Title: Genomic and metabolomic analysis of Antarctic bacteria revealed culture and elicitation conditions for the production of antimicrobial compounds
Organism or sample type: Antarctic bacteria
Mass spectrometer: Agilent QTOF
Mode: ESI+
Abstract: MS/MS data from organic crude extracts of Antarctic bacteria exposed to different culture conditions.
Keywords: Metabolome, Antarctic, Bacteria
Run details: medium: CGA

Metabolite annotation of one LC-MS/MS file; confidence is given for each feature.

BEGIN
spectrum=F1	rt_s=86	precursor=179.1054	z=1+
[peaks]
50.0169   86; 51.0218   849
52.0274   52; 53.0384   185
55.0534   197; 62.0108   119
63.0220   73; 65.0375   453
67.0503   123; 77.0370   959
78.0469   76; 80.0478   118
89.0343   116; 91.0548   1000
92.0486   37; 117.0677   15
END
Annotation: Composition C11H15O2+; not identified further. Estimated probability 0.99.
Peak assignments: 91.0548 C7H7+ loss of C4H8O2; 77.0370 C6H5+ loss of C5H10O2; 65.0375 C5H5+ loss of C6H10O2; 63.0220 C5H3+ loss of C6H12O2; 55.0534 C4H7+ loss of C7H8O2; 53.0384 C4H5+ loss of C7H10O2; 51.0218 C4H3+ loss of C7H12O2

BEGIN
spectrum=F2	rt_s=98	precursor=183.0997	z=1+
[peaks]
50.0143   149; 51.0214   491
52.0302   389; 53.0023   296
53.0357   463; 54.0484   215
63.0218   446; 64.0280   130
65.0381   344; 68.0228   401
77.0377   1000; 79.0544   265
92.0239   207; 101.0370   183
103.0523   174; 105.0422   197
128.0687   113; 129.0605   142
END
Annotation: C10H15O3+; most likely C10H14O3 as [M+H]+. No structure assigned. Estimated probability 0.93.
Peak assignments: 103.0523 C8H7+ loss of C2H8O3; 101.0370 C8H5+ loss of C2H10O3; 79.0544 C6H7+ loss of C4H8O3; 77.0377 C6H5+ loss of C4H10O3; 65.0381 C5H5+ loss of C5H10O3; 63.0218 C5H3+ loss of C5H12O3; 53.0023 C3HO+ loss of C7H14O2; 51.0214 C4H3+ loss of C6H12O3

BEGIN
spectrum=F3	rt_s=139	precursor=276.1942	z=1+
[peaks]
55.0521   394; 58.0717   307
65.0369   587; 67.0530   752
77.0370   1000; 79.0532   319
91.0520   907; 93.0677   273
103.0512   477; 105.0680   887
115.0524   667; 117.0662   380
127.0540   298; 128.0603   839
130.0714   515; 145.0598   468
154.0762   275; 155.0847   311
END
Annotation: Composition C17H26NO2+; not identified further. Estimated probability 1.00.
Peak assignments: 127.0540 C10H7+ loss of C7H19NO2; 115.0524 C9H7+ loss of C8H19NO2; 105.0680 C8H9+ loss of C9H17NO2; 79.0532 C6H7+ loss of C11H19NO2; 77.0370 C6H5+ loss of C11H21NO2; 67.0530 C5H7+; 65.0369 C5H5+

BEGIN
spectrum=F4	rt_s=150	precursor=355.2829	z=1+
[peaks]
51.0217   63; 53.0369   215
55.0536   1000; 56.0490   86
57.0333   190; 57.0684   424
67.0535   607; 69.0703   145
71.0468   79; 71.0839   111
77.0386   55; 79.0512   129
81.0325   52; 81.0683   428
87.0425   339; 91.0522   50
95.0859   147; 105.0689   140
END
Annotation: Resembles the [M+H]+ spectrum of 1,2-dihydroxyheptadec-16-en-4-yl acetate (C=CCCCCCCCCCCCC(CC(O)CO)OC(C)=O, m/z 329.2686); the precursor differs by +C2H2. So [M+H]+ of C21H38O4. The scaffold is a hypothesis.
Peak assignments: 105.0689 C8H9+; 95.0859 C7H11+; 87.0425 C4H7O2+; 81.0683 C6H9+; 81.0325 C5H5O+; 71.0839 C5H11+; 69.0703 C5H9+; 67.0535 C5H7+; 57.0684 C4H9+; 57.0333 C3H5O+; 55.0536 C4H7+; 53.0369 C4H5+
